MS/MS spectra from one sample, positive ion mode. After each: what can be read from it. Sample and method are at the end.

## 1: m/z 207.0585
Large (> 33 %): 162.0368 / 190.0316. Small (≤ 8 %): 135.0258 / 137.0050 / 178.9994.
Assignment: The ion is C10H11N2OS+. Confidence 1.00. Observed at 3.2 min.
Peak formulas, by exact mass: 137.0050 C7H5OS+ (loss of C3H6N2); 162.0368 C9H8NS+ (loss of CH3NO); 190.0316 C10H8NOS+ (loss of NH3)

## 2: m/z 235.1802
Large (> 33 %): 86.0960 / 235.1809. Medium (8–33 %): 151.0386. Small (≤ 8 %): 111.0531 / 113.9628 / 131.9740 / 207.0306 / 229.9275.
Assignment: Likely formula C14H22N2O ([M+H]+, ion C14H23N2O+). Class: Benzene and substituted derivatives. Confidence 0.97. Observed at 3.3 min.
Peak formulas, by exact mass: 86.0960 C5H12N+; 235.1809 C14H23N2O+ (precursor)

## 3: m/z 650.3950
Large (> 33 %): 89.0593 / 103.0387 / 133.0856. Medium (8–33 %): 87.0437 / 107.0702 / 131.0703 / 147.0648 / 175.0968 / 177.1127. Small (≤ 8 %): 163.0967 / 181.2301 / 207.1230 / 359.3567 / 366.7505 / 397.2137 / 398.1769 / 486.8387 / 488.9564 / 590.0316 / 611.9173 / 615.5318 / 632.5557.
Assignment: Likely formula C28H56O15 ([M+NH4]+, ion C28H60NO15+). Class: Carboxylic acids and derivatives. Confidence 0.97. Observed at 4.2 min.
Peak formulas, by exact mass: 87.0437 C4H7O2+; 89.0593 C4H9O2+; 103.0387 C4H7O3+; 107.0702 C4H11O3+; 131.0703 C6H11O3+; 133.0856 C6H13O3+; 147.0648 C6H11O4+; 163.0967 C7H15O4+; 175.0968 C8H15O4+; 207.1230 C9H19O5+
Chance of each structure for C28H56O15 [M+NH4]+: CCOC(=O)COCCOCCOCCOCCOCCOCCOCCOCCOCCOCCOCCOCCO (in silico): 0.06; COC(=O)CCOCCOCCOCCOCCOCCOCCOCCOCCOCCOCCOCCOCCO: 0.04; not listed: 0.90

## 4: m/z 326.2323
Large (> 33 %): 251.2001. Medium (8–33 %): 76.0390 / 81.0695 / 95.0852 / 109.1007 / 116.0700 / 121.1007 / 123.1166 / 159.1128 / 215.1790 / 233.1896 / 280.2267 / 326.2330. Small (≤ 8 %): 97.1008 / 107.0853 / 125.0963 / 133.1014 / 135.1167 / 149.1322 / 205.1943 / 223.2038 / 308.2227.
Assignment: The ion is C18H32NO4+. Confidence 0.99. Observed at 4.8 min.
Peak formulas, by exact mass: 76.0390 C2H6NO2+; 81.0695 C6H9+; 95.0852 C7H11+; 97.1008 C7H13+; 107.0853 C8H11+; 109.1007 C8H13+; 116.0700 C5H10NO2+; 121.1007 C9H13+; 123.1166 C9H15+; 125.0963 C8H13O+; 133.1014 C10H13+; 135.1167 C10H15+; 149.1322 C11H17+; 205.1943 C15H25+; 215.1790 C16H23+; 233.1896 C16H25O+ (loss of C2H7NO3); 251.2001 C16H27O2+ (loss of C2H5NO2); 280.2267 C17H30NO2+ (loss of CH2O2); 326.2330 C18H32NO4+ (precursor)

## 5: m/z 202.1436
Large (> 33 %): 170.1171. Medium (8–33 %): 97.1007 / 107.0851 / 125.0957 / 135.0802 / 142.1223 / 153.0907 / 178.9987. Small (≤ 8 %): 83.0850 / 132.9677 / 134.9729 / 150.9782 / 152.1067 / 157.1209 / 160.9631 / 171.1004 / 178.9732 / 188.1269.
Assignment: Likely formula C10H19NO3 ([M+H]+, ion C10H20NO3+). Class: Fatty Acyls. Confidence 0.96. Observed at 4.9 min.
Peak formulas, by exact mass: 97.1007 C7H13+; 107.0851 C8H11+ (loss of C2H9NO3); 125.0957 C8H13O+ (loss of C2H7NO2); 135.0802 C9H11O+ (loss of CH9NO2); 142.1223 C8H16NO+ (loss of C2H4O2); 152.1067 C9H14NO+ (loss of CH6O2); 153.0907 C9H13O2+ (loss of CH7NO); 170.1171 C9H16NO2+ (loss of CH4O); 171.1004 C9H15O3+ (loss of CH5N)
Chance of each structure for C10H19NO3 [M+H]+: methyl 9-amino-9-oxononanoate, COC(=O)CCCCCCCC(N)=O: 0.42; 10-amino-10-oxodecanoic acid, NC(=O)CCCCCCCCC(=O)O: 0.03; 8-amino-3,6-dimethyl-8-oxooctanoic acid, CC(CCC(C)CC(=O)O)CC(N)=O: 0.03; not listed: 0.52

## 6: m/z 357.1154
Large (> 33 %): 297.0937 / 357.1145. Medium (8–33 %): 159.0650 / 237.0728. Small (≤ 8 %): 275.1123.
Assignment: Likely formula C14H22O9 ([M+Na]+, ion C14H22NaO9+). Confidence 1.00. Observed at 5.7 min.
Peak formulas, by exact mass: 159.0650 C7H11O4+; 237.0728 C10H14NaO5+; 275.1123 C12H19O7+ (loss of C2H3NaO2); 297.0937 C12H18NaO7+ (loss of C2H4O2); 357.1145 C14H22NaO9+ (precursor)
Chance of each structure for C14H22O9 [M+Na]+: [2-acetyloxy-3-(2,3-diacetyloxypropoxy)propyl] acetate, CC(=O)OCC(COCC(COC(C)=O)OC(C)=O)OC(C)=O: 0.43; CC(=O)OCC(COC(C)=O)OCC(COC(C)=O)OC(C)=O: 0.13; CC(=O)OCC(COC(C)=O)OC(COC(C)=O)COC(C)=O: 0.09; not listed: 0.35

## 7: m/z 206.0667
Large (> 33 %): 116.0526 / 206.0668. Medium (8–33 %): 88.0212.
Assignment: Likely formula C8H15NOS2 ([M+H]+, ion C8H16NOS2+). Confidence 0.91. Observed at 6.9 min.
Peak formulas, by exact mass: 88.0212 C3H6NS+; 116.0526 C5H10NS+ (loss of C3H6OS); 206.0668 C8H16NOS2+ (precursor)

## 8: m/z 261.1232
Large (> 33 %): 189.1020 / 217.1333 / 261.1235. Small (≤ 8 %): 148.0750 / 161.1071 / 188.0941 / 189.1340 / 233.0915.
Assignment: Likely formula C14H16N2O3 ([M+H]+, ion C14H17N2O3+). Class: Azoles. Confidence 0.94. Observed at 7.4 min.
Peak formulas, by exact mass: 161.1071 C10H13N2+; 189.1020 C11H13N2O+ (loss of C3H4O2); 217.1333 C13H17N2O+ (loss of CO2); 233.0915 C12H13N2O3+ (loss of C2H4); 261.1235 C14H17N2O3+ (precursor)

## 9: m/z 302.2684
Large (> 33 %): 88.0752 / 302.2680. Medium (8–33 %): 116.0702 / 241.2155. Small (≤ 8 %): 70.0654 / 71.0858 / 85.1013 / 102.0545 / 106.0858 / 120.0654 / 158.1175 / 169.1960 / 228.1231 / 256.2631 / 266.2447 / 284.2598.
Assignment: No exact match. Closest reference: Lauryl diethanolamide, CCCCCCCCCCCC(=O)N(CCO)CCO ([M+H]+ 288.2533), shifted by +14.0157 (+CH2). 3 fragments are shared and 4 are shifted. Likely C17H35NO3, observed as [M+H]+. Treat the relationship as a lead only. Observed at 8.3 min.
Peak formulas, by exact mass: 70.0654 C4H8N+; 71.0858 C5H11+; 85.1013 C6H13+; 88.0752 C4H10NO+; 106.0858 C4H12NO2+; 241.2155 C15H29O2+ (loss of C2H7NO); 302.2680 C17H36NO3+ (precursor)

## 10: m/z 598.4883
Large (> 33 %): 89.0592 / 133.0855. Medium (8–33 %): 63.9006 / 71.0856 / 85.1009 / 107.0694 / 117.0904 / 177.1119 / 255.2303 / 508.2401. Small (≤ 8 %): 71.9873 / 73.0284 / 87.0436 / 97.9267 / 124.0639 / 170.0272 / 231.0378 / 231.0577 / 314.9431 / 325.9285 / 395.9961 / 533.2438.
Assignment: Likely formula C31H64O9 ([M+NH4]+, ion C31H68NO9+). Class: Organooxygen compounds. Confidence 0.91. Observed at 10.9 min.
Peak formulas, by exact mass: 71.0856 C5H11+; 73.0284 C3H5O2+; 85.1009 C6H13+; 87.0436 C4H7O2+; 107.0694 C4H11O3+; 117.0904 C6H13O2+; 255.2303 C16H31O2+
Chance of each structure for C31H64O9 [M+NH4]+: CCCCCCCCCCCCCCCOCCOCCOCCOCCOCCOCCOCCOCCO: 0.48; CC(C)CCCC(C)CCCC(C)CCOCCOCCOCCOCCOCCOCCOCCOCCO: 0.05; CCCCCCCCCCCCCOCC(C)OCC(C)OCCOCCOCCOCCOCCOCCO: 0.03; not listed: 0.44

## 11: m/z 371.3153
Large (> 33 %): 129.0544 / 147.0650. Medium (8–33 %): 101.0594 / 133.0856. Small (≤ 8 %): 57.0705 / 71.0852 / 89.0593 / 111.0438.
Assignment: Di(2-ethylhexyl) adipate, C22H42O4, [M+H]+, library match (level 2). SMILES CCCCC(CC)COC(=O)CCCCC(=O)OCC(CC)CCCC. Compound class: Lipids and lipid-like molecules / Fatty Acyls. Observed at 11.3 min.
Peak formulas, by exact mass: 57.0705 C4H9+; 71.0852 C5H11+; 101.0594 C5H9O2+; 111.0438 C6H7O2+; 129.0544 C6H9O3+; 147.0650 C6H11O4+

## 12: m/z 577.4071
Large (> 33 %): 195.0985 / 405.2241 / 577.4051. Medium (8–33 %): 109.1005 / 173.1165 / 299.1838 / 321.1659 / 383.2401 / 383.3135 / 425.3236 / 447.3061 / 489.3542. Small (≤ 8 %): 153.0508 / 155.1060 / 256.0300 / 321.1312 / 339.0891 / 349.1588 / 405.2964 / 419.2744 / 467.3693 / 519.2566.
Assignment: Likely formula C32H58O7 ([M+Na]+, ion C32H58NaO7+). Confidence 0.94. Observed at 11.8 min.
Peak formulas, by exact mass: 109.1005 C8H13+; 153.0508 C6H10NaO3+; 155.1060 C9H15O2+; 173.1165 C9H17O3+; 195.0985 C9H16NaO3+; 299.1838 C16H27O5+; 321.1659 C16H26NaO5+; 383.2401 C19H36NaO6+; 383.3135 C23H43O4+; 405.2241 C21H34NaO6+; 405.2964 C23H42NaO4+; 419.2744 C23H40NaO5+; 425.3236 C23H46NaO5+; 447.3061 C25H44NaO5+; 467.3693 C26H52NaO5+; 489.3542 C28H50NaO5+ (loss of C4H8O2); 577.4051 C32H58NaO7+ (precursor)

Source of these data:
MS platform: LTQ Orbitrap Elite
Run type: blank
Title: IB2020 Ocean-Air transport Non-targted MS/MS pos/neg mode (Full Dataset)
